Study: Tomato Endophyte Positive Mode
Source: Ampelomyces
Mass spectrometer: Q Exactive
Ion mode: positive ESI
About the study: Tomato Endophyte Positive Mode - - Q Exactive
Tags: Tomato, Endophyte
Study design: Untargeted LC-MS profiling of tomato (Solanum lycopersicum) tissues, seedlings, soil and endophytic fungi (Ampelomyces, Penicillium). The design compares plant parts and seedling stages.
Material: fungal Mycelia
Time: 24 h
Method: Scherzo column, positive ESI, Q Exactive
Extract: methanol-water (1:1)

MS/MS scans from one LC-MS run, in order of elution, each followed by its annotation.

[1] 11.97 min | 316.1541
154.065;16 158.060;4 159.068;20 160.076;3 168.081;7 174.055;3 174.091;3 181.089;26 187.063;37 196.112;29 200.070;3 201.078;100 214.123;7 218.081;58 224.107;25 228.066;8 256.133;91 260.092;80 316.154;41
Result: Composition C18H22NO4+; not identified further. Likely class: Indoles and derivatives.
Peak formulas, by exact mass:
  m/z 154.065 C11H8N+ loss of C7H14O4
  m/z 159.068 C10H9NO+•
  m/z 168.081 C12H10N+ loss of C6H12O4
  m/z 181.089 C13H11N+•
  m/z 187.063 C11H9NO2+•
  m/z 196.112 C14H14N+ loss of C4H8O4
  m/z 201.078 C12H11NO2+•
  m/z 214.123 C14H16NO+ loss of C4H6O3
  m/z 218.081 C12H12NO3+ loss of C6H10O
  m/z 224.107 C15H14NO+ loss of C3H8O3
  m/z 228.066 C13H10NO3+ loss of C5H12O
  m/z 256.133 C16H18NO2+ loss of C2H4O2
  m/z 260.092 C14H14NO4+ loss of C4H8
  m/z 316.154 C18H22NO4+ precursor

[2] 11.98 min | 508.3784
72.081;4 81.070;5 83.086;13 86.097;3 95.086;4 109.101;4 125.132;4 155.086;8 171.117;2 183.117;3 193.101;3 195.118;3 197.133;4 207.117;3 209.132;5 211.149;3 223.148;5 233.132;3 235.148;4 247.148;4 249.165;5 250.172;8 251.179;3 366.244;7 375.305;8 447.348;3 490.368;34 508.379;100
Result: Tentative composition C33H50NO3+.
Peak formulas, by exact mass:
  m/z 72.081 C4H10N+
  m/z 81.070 C6H9+
  m/z 83.086 C6H11+
  m/z 86.097 C5H12N+
  m/z 95.086 C7H11+
  m/z 109.101 C8H13+
  m/z 125.132 C9H17+
  m/z 155.086 C12H11+
  m/z 171.117 C13H15+
  m/z 183.117 C14H15+
  m/z 193.101 C15H13+
  m/z 195.118 C15H15+
  m/z 197.133 C15H17+
  m/z 207.117 C16H15+
  m/z 209.132 C16H17+
  m/z 211.149 C16H19+
  m/z 223.148 C17H19+
  m/z 233.132 C18H17+
  m/z 235.148 C18H19+
  m/z 247.148 C19H19+
  m/z 249.165 C19H21+
  m/z 250.172 C19H22+•
  m/z 251.179 C19H23+
  m/z 366.244 C24H32NO2+ loss of C9H18O
  m/z 375.305 C28H39+ loss of C5H11NO3
  m/z 490.368 C33H48NO2+ loss of H2O
  m/z 508.379 C33H50NO3+ precursor

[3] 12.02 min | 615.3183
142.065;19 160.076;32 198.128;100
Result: No annotation.

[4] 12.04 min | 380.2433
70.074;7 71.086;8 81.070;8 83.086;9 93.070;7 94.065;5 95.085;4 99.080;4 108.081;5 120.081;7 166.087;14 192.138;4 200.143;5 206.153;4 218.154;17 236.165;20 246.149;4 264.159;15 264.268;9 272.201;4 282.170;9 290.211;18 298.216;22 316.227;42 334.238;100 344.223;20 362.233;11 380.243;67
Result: Likely formula C21H33NO5 ([M+H]+, ion C21H34NO5+).
Peak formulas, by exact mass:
  m/z 71.086 C5H11+
  m/z 81.070 C6H9+
  m/z 83.086 C6H11+
  m/z 93.070 C7H9+
  m/z 94.065 C6H8N+
  m/z 95.085 C7H11+
  m/z 108.081 C7H10N+
  m/z 120.081 C8H10N+
  m/z 166.087 C9H12NO2+
  m/z 200.143 C14H18N+ loss of C7H16O5
  m/z 206.153 C13H20NO+ loss of C8H14O4
  m/z 218.154 C14H20NO+ loss of C7H14O4
  m/z 236.165 C14H22NO2+ loss of C7H12O3
  m/z 264.159 C15H22NO3+ loss of C6H12O2
  m/z 264.268 C18H34N+ loss of C3O5
  m/z 272.201 C18H26NO+ loss of C3H8O4
  m/z 282.170 C15H24NO4+ loss of C6H10O
  m/z 290.211 C18H28NO2+ loss of C3H6O3
  m/z 298.216 C20H28NO+ loss of CH6O4
  m/z 316.227 C20H30NO2+ loss of CH2O2 + H2O
  m/z 334.238 C20H32NO3+ loss of CH2O2
  m/z 344.223 C21H30NO3+ loss of 2 H2O
  m/z 362.233 C21H32NO4+ loss of H2O
  m/z 380.243 C21H34NO5+ precursor

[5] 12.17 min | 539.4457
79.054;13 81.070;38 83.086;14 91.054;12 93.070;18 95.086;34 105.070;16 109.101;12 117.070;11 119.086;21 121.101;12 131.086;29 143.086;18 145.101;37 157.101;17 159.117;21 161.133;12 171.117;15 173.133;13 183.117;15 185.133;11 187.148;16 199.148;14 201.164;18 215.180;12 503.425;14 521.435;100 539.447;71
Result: Tentative composition C36H59O3+.
Peak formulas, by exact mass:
  m/z 79.054 C6H7+
  m/z 81.070 C6H9+
  m/z 83.086 C6H11+
  m/z 91.054 C7H7+
  m/z 93.070 C7H9+
  m/z 95.086 C7H11+
  m/z 105.070 C8H9+
  m/z 109.101 C8H13+
  m/z 117.070 C9H9+
  m/z 119.086 C9H11+
  m/z 121.101 C9H13+
  m/z 131.086 C10H11+
  m/z 143.086 C11H11+
  m/z 145.101 C11H13+
  m/z 157.101 C12H13+
  m/z 159.117 C12H15+
  m/z 161.133 C12H17+
  m/z 171.117 C13H15+
  m/z 173.133 C13H17+
  m/z 183.117 C14H15+
  m/z 185.133 C14H17+
  m/z 187.148 C14H19+
  m/z 199.148 C15H19+
  m/z 201.164 C15H21+
  m/z 215.180 C16H23+
  m/z 503.425 C36H55O+ loss of 2 H2O
  m/z 521.435 C36H57O2+ loss of H2O
  m/z 539.447 C36H59O3+ precursor

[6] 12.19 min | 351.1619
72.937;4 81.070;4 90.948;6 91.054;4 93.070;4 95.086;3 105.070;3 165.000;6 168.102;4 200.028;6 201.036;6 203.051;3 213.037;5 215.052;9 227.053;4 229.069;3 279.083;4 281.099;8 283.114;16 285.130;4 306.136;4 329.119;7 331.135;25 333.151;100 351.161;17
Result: Unknown.

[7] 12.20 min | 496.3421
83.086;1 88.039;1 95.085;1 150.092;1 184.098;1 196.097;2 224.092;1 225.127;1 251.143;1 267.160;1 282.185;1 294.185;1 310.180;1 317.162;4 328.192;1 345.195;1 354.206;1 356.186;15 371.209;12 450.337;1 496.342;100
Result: Best formula C31H45NO4 as [M+H]+; not identified further.
Peak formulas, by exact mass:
  m/z 83.086 C6H11+
  m/z 150.092 C9H12NO+
  m/z 184.098 C9H14NO3+
  m/z 196.097 C10H14NO3+
  m/z 224.092 C11H14NO4+
  m/z 267.160 C15H23O4+
  m/z 282.185 C19H24NO+
  m/z 294.185 C20H24NO+
  m/z 310.180 C20H24NO2+ loss of C11H22O2
  m/z 317.162 C18H23NO4+•
  m/z 356.186 C21H26NO4+ loss of C10H20
  m/z 371.209 C22H29NO4+•
  m/z 496.342 C31H46NO4+ precursor

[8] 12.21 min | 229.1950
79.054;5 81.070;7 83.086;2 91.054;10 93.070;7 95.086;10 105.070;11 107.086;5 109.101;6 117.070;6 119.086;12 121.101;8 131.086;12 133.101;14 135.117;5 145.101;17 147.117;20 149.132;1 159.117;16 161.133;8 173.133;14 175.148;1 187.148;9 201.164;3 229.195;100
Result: Composition C17H25+; not identified further.
Peak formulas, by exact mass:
  m/z 79.054 C6H7+ loss of C11H18
  m/z 81.070 C6H9+ loss of C11H16
  m/z 83.086 C6H11+ loss of C11H14
  m/z 91.054 C7H7+ loss of C10H18
  m/z 93.070 C7H9+ loss of C10H16
  m/z 95.086 C7H11+ loss of C10H14
  m/z 105.070 C8H9+ loss of C9H16
  m/z 107.086 C8H11+ loss of C9H14
  m/z 109.101 C8H13+ loss of C9H12
  m/z 117.070 C9H9+ loss of C8H16
  m/z 119.086 C9H11+ loss of C8H14
  m/z 121.101 C9H13+ loss of C8H12
  m/z 131.086 C10H11+ loss of C7H14
  m/z 133.101 C10H13+ loss of C7H12
  m/z 135.117 C10H15+ loss of C7H10
  m/z 145.101 C11H13+ loss of C6H12
  m/z 147.117 C11H15+ loss of C6H10
  m/z 149.132 C11H17+ loss of C6H8
  m/z 159.117 C12H15+ loss of C5H10
  m/z 161.133 C12H17+ loss of C5H8
  m/z 173.133 C13H17+ loss of C4H8
  m/z 175.148 C13H19+ loss of C4H6
  m/z 187.148 C14H19+ loss of C3H6
  m/z 201.164 C15H21+ loss of C2H4
  m/z 229.195 C17H25+ precursor

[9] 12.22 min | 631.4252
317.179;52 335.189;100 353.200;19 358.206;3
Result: Unknown.

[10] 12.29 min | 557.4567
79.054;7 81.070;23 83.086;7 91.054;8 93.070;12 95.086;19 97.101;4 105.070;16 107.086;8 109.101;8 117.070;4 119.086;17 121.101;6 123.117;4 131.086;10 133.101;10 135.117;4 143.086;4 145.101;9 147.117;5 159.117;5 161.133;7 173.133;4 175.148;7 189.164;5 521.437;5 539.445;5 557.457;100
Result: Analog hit: DG 36:6 | [M+H]+ | delta -56.0262 | -C3H4O. (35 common, 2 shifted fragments) Likely C36H60O4, observed as [M+H]+. The scaffold is a hypothesis.
Peak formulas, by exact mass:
  m/z 79.054 C6H7+
  m/z 81.070 C6H9+
  m/z 83.086 C6H11+
  m/z 91.054 C7H7+
  m/z 93.070 C7H9+
  m/z 95.086 C7H11+
  m/z 97.101 C7H13+
  m/z 105.070 C8H9+
  m/z 107.086 C8H11+
  m/z 109.101 C8H13+
  m/z 117.070 C9H9+
  m/z 119.086 C9H11+
  m/z 121.101 C9H13+
  m/z 123.117 C9H15+
  m/z 131.086 C10H11+
  m/z 133.101 C10H13+
  m/z 135.117 C10H15+
  m/z 143.086 C11H11+
  m/z 145.101 C11H13+
  m/z 147.117 C11H15+
  m/z 159.117 C12H15+
  m/z 161.133 C12H17+
  m/z 173.133 C13H17+
  m/z 175.148 C13H19+
  m/z 189.164 C14H21+
  m/z 557.457 C36H61O4+ precursor

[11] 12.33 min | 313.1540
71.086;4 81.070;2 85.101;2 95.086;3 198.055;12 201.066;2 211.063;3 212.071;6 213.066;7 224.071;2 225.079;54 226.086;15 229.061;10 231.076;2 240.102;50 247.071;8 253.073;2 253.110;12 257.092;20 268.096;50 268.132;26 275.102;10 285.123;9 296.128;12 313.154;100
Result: Formula only (level 4): C18H20N2O3, [M+H]+.
Peak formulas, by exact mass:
  m/z 71.086 C5H11+
  m/z 85.101 C6H13+
  m/z 95.086 C7H11+
  m/z 198.055 C12H8NO2+ loss of C6H13NO
  m/z 212.071 C13H10NO2+ loss of C5H11NO
  m/z 213.066 C12H9N2O2+ loss of C6H12O
  m/z 225.079 C14H11NO2+•
  m/z 226.086 C14H12NO2+ loss of C4H9NO
  m/z 229.061 C12H9N2O3+ loss of C6H12
  m/z 231.076 C12H11N2O3+ loss of C6H10
  m/z 240.102 C15H14NO2+ loss of C3H7NO
  m/z 253.110 C16H15NO2+•
  m/z 257.092 C14H13N2O3+ loss of C4H8
  m/z 268.096 C16H14NO3+ loss of C2H7N
  m/z 268.132 C17H18NO2+ loss of CH3NO
  m/z 285.123 C16H17N2O3+ loss of C2H4
  m/z 296.128 C18H18NO3+ loss of NH3
  m/z 313.154 C18H21N2O3+ precursor

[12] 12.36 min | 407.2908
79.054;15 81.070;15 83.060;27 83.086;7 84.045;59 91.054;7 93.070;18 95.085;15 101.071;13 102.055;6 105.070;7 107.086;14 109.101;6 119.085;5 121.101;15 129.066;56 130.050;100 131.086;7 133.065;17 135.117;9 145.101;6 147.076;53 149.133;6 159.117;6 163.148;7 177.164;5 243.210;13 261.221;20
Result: C23H38N2O4, seen as [M+H]+: FA 18:3 amide of glutamine. (N-acyl amide).
Peak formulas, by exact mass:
  m/z 79.054 C6H7+
  m/z 81.070 C6H9+
  m/z 83.060 C4H7N2+
  m/z 84.045 C4H6NO+
  m/z 91.054 C7H7+
  m/z 93.070 C7H9+
  m/z 95.085 C7H11+
  m/z 101.071 C4H9N2O+
  m/z 102.055 C4H8NO2+
  m/z 105.070 C8H9+
  m/z 107.086 C8H11+
  m/z 109.101 C8H13+
  m/z 119.085 C9H11+
  m/z 121.101 C9H13+
  m/z 129.066 C5H9N2O2+
  m/z 130.050 C5H8NO3+
  m/z 131.086 C10H11+
  m/z 135.117 C10H15+
  m/z 145.101 C11H13+
  m/z 147.076 C5H11N2O3+
  m/z 149.133 C11H17+
  m/z 159.117 C12H15+
  m/z 163.148 C12H19+
  m/z 177.164 C13H21+
  m/z 243.210 C18H27+ loss of C5H12N2O4
  m/z 261.221 C18H29O+ loss of C5H10N2O3

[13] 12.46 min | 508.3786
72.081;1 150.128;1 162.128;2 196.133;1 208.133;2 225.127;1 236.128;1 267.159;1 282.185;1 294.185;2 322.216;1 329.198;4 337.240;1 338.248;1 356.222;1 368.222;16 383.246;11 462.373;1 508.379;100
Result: Tentative composition C33H50NO3+.
Peak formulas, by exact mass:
  m/z 150.128 C10H16N+
  m/z 162.128 C11H16N+
  m/z 208.133 C12H18NO2+
  m/z 225.127 C16H17O+
  m/z 236.128 C13H18NO3+
  m/z 282.185 C19H24NO+
  m/z 294.185 C20H24NO+
  m/z 322.216 C22H28NO+ loss of C11H22O2
  m/z 329.198 C20H27NO3+•
  m/z 338.248 C23H32NO+ loss of C10H18O2
  m/z 368.222 C23H30NO3+ loss of C10H20
  m/z 383.246 C24H33NO3+•
  m/z 462.373 C32H48NO+ loss of CH2O2
  m/z 508.379 C33H50NO3+ precursor

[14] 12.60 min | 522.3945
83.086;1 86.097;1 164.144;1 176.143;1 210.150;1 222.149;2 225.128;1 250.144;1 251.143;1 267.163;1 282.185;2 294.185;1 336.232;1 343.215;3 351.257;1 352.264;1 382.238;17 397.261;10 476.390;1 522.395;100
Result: Level 4: C34H51NO3 | [M+H]+.
Peak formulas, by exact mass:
  m/z 83.086 C6H11+
  m/z 86.097 C5H12N+
  m/z 176.143 C12H18N+
  m/z 222.149 C13H20NO2+
  m/z 225.128 C16H17O+
  m/z 282.185 C19H24NO+
  m/z 294.185 C20H24NO+
  m/z 336.232 C23H30NO+ loss of C11H22O2
  m/z 343.215 C21H29NO3+•
  m/z 352.264 C24H34NO+ loss of C10H18O2
  m/z 382.238 C24H32NO3+ loss of C10H20
  m/z 397.261 C25H35NO3+•
  m/z 476.390 C33H50NO+ loss of CH2O2
  m/z 522.395 C34H52NO3+ precursor

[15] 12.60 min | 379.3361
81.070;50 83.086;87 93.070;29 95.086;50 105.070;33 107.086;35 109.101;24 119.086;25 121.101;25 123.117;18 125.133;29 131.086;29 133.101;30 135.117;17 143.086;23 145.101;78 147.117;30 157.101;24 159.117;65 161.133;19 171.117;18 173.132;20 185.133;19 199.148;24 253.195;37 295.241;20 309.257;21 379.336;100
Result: Composition C28H43+; not identified further. Likely class: Steroids and steroid derivatives.
Peak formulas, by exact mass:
  m/z 81.070 C6H9+
  m/z 83.086 C6H11+
  m/z 93.070 C7H9+
  m/z 95.086 C7H11+
  m/z 105.070 C8H9+
  m/z 107.086 C8H11+
  m/z 109.101 C8H13+
  m/z 119.086 C9H11+
  m/z 121.101 C9H13+
  m/z 123.117 C9H15+
  m/z 125.133 C9H17+
  m/z 131.086 C10H11+
  m/z 133.101 C10H13+
  m/z 135.117 C10H15+
  m/z 143.086 C11H11+
  m/z 145.101 C11H13+
  m/z 147.117 C11H15+
  m/z 157.101 C12H13+
  m/z 159.117 C12H15+
  m/z 161.133 C12H17+
  m/z 171.117 C13H15+
  m/z 173.132 C13H17+
  m/z 185.133 C14H17+ loss of C14H26
  m/z 199.148 C15H19+ loss of C13H24
  m/z 253.195 C19H25+ loss of C9H18
  m/z 295.241 C22H31+ loss of C6H12
  m/z 309.257 C23H33+ loss of C5H10
  m/z 379.336 C28H43+ precursor

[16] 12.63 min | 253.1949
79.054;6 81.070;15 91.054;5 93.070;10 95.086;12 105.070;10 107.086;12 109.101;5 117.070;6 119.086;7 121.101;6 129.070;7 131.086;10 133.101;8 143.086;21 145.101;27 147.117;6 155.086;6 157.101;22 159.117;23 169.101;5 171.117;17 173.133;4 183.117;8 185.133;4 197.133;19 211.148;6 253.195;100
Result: Composition C19H25+; not identified further. May be an in-source fragment of 15.
Peak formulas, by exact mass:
  m/z 79.054 C6H7+ loss of C13H18
  m/z 81.070 C6H9+ loss of C13H16
  m/z 91.054 C7H7+ loss of C12H18
  m/z 93.070 C7H9+ loss of C12H16
  m/z 95.086 C7H11+ loss of C12H14
  m/z 105.070 C8H9+ loss of C11H16
  m/z 107.086 C8H11+ loss of C11H14
  m/z 109.101 C8H13+ loss of C11H12
  m/z 117.070 C9H9+ loss of C10H16
  m/z 119.086 C9H11+ loss of C10H14
  m/z 121.101 C9H13+ loss of C10H12
  m/z 129.070 C10H9+ loss of C9H16
  m/z 131.086 C10H11+ loss of C9H14
  m/z 133.101 C10H13+ loss of C9H12
  m/z 143.086 C11H11+ loss of C8H14
  m/z 145.101 C11H13+ loss of C8H12
  m/z 147.117 C11H15+ loss of C8H10
  m/z 155.086 C12H11+ loss of C7H14
  m/z 157.101 C12H13+ loss of C7H12
  m/z 159.117 C12H15+ loss of C7H10
  m/z 169.101 C13H13+ loss of C6H12
  m/z 171.117 C13H15+ loss of C6H10
  m/z 173.133 C13H17+ loss of C6H8
  m/z 183.117 C14H15+ loss of C5H10
  m/z 185.133 C14H17+ loss of C5H8
  m/z 197.133 C15H17+ loss of C4H8
  m/z 211.148 C16H19+ loss of C3H6
  m/z 253.195 C19H25+ precursor

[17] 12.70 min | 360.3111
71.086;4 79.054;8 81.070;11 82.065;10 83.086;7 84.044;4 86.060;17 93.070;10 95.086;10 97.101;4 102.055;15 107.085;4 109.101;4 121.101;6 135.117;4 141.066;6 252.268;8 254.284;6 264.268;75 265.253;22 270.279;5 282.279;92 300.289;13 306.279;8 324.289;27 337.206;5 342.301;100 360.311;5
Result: Lipid Cer 20:0;O3 (C20H41NO4, [M+H]+), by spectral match. Class: ceramide.
Peak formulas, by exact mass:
  m/z 71.086 C5H11+
  m/z 79.054 C6H7+
  m/z 81.070 C6H9+
  m/z 82.065 C5H8N+
  m/z 83.086 C6H11+
  m/z 84.044 C4H6NO+
  m/z 86.060 C4H8NO+
  m/z 93.070 C7H9+
  m/z 95.086 C7H11+
  m/z 97.101 C7H13+
  m/z 102.055 C4H8NO2+
  m/z 107.085 C8H11+
  m/z 109.101 C8H13+
  m/z 121.101 C9H13+
  m/z 135.117 C10H15+
  m/z 252.268 C17H34N+ loss of C3H8O4
  m/z 254.284 C17H36N+ loss of C3H6O4
  m/z 264.268 C18H34N+ loss of C2H8O4
  m/z 265.253 C18H33O+ loss of C2H9NO3
  m/z 270.279 C17H36NO+ loss of C3H6O3
  m/z 282.279 C18H36NO+ loss of C2H6O3
  m/z 300.289 C18H38NO2+ loss of C2H4O2
  m/z 306.279 C20H36NO+ loss of 3 H2O
  m/z 324.289 C20H38NO2+ loss of 2 H2O
  m/z 342.301 C20H40NO3+ loss of H2O
  m/z 360.311 C20H42NO4+ precursor

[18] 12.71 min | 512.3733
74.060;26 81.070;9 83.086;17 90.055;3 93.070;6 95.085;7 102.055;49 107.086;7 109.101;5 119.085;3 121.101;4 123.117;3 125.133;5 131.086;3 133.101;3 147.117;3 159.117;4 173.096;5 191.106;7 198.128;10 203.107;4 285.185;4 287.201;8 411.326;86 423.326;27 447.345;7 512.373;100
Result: Tentative composition C32H50NO4+.
Peak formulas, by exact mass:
  m/z 74.060 C3H8NO+
  m/z 81.070 C6H9+
  m/z 83.086 C6H11+
  m/z 93.070 C7H9+
  m/z 95.085 C7H11+
  m/z 102.055 C4H8NO2+
  m/z 107.086 C8H11+
  m/z 109.101 C8H13+
  m/z 121.101 C9H13+
  m/z 125.133 C9H17+
  m/z 159.117 C12H15+
  m/z 173.096 C12H13O+
  m/z 191.106 C12H15O2+
  m/z 198.128 C14H16N+
  m/z 203.107 C13H15O2+
  m/z 285.185 C19H25O2+
  m/z 287.201 C19H27O2+
  m/z 411.326 C28H43O2+ loss of C4H7NO2
  m/z 423.326 C29H43O2+ loss of C3H7NO2
  m/z 447.345 C28H47O4+ loss of C4H3N
  m/z 512.373 C32H50NO4+ precursor

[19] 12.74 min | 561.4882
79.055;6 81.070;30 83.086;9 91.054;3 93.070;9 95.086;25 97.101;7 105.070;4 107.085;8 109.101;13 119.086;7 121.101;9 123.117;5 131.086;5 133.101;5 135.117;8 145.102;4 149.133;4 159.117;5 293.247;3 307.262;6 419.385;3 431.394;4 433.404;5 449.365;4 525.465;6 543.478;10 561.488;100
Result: Composition C36H65O4+; not identified further. Likely class: Fatty Acyls.
Peak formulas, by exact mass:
  m/z 79.055 C6H7+
  m/z 81.070 C6H9+
  m/z 83.086 C6H11+
  m/z 91.054 C7H7+
  m/z 93.070 C7H9+
  m/z 95.086 C7H11+
  m/z 97.101 C7H13+
  m/z 105.070 C8H9+
  m/z 107.085 C8H11+
  m/z 109.101 C8H13+
  m/z 119.086 C9H11+
  m/z 121.101 C9H13+
  m/z 123.117 C9H15+
  m/z 131.086 C10H11+
  m/z 133.101 C10H13+
  m/z 135.117 C10H15+
  m/z 145.102 C11H13+
  m/z 149.133 C11H17+
  m/z 159.117 C12H15+
  m/z 293.247 C19H33O2+
  m/z 307.262 C20H35O2+
  m/z 433.404 C29H53O2+ loss of C7H12O2
  m/z 449.365 C28H49O4+ loss of C8H16
  m/z 525.465 C36H61O2+ loss of 2 H2O
  m/z 543.478 C36H63O3+ loss of H2O
  m/z 561.488 C36H65O4+ precursor

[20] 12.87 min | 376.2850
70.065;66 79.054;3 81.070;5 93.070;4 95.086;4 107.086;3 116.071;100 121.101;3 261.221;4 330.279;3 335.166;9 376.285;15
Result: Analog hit: FA 18:3 amide of leucine | [M+H]+ | delta -16.0313 | -CH4. (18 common, 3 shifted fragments) Likely C23H37NO3, observed as [M+H]+. The scaffold is a hypothesis.
Peak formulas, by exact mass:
  m/z 70.065 C4H8N+
  m/z 79.054 C6H7+
  m/z 81.070 C6H9+
  m/z 93.070 C7H9+
  m/z 95.086 C7H11+
  m/z 107.086 C8H11+
  m/z 116.071 C5H10NO2+
  m/z 121.101 C9H13+
  m/z 261.221 C18H29O+ loss of C5H9NO2
  m/z 330.279 C22H36NO+ loss of CH2O2
  m/z 376.285 C23H38NO3+ precursor

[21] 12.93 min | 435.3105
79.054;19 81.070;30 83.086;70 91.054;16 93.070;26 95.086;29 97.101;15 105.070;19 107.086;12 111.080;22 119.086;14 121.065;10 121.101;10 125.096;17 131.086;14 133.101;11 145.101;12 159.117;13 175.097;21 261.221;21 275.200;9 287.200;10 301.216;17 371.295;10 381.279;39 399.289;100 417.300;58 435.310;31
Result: Composition C26H43O5+; not identified further.
Peak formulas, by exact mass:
  m/z 79.054 C6H7+
  m/z 81.070 C6H9+
  m/z 83.086 C6H11+
  m/z 91.054 C7H7+
  m/z 93.070 C7H9+
  m/z 95.086 C7H11+
  m/z 97.101 C7H13+
  m/z 105.070 C8H9+
  m/z 107.086 C8H11+
  m/z 111.080 C7H11O+
  m/z 119.086 C9H11+
  m/z 121.065 C8H9O+
  m/z 121.101 C9H13+
  m/z 125.096 C8H13O+
  m/z 131.086 C10H11+
  m/z 133.101 C10H13+
  m/z 145.101 C11H13+
  m/z 159.117 C12H15+
  m/z 175.097 C8H15O4+
  m/z 261.221 C18H29O+ loss of C8H14O4
  m/z 275.200 C18H27O2+ loss of C8H16O3
  m/z 287.200 C19H27O2+ loss of C7H16O3
  m/z 301.216 C20H29O2+ loss of C6H14O3
  m/z 371.295 C25H39O2+ loss of CH2O2 + H2O
  m/z 381.279 C26H37O2+ loss of 3 H2O
  m/z 399.289 C26H39O3+ loss of 2 H2O
  m/z 417.300 C26H41O4+ loss of H2O
  m/z 435.310 C26H43O5+ precursor

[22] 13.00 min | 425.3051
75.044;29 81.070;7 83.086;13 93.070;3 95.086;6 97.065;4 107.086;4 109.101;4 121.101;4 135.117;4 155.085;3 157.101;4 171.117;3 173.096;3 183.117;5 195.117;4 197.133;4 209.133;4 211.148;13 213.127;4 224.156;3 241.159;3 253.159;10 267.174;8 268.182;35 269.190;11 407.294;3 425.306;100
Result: Composition C28H41O3+; not identified further. Likely class: Steroids and steroid derivatives.
Peak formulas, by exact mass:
  m/z 75.044 C3H7O2+
  m/z 81.070 C6H9+
  m/z 83.086 C6H11+
  m/z 93.070 C7H9+
  m/z 95.086 C7H11+
  m/z 97.065 C6H9O+
  m/z 107.086 C8H11+
  m/z 109.101 C8H13+
  m/z 121.101 C9H13+
  m/z 135.117 C10H15+
  m/z 155.085 C12H11+
  m/z 157.101 C12H13+
  m/z 171.117 C13H15+
  m/z 173.096 C12H13O+
  m/z 183.117 C14H15+
  m/z 195.117 C15H15+
  m/z 197.133 C15H17+
  m/z 209.133 C16H17+
  m/z 211.148 C16H19+
  m/z 213.127 C15H17O+
  m/z 241.159 C17H21O+ loss of C11H20O2
  m/z 253.159 C18H21O+ loss of C10H20O2
  m/z 267.174 C19H23O+ loss of C9H18O2
  m/z 268.182 C19H24O+•
  m/z 269.190 C19H25O+ loss of C9H16O2
  m/z 407.294 C28H39O2+ loss of H2O
  m/z 425.306 C28H41O3+ precursor
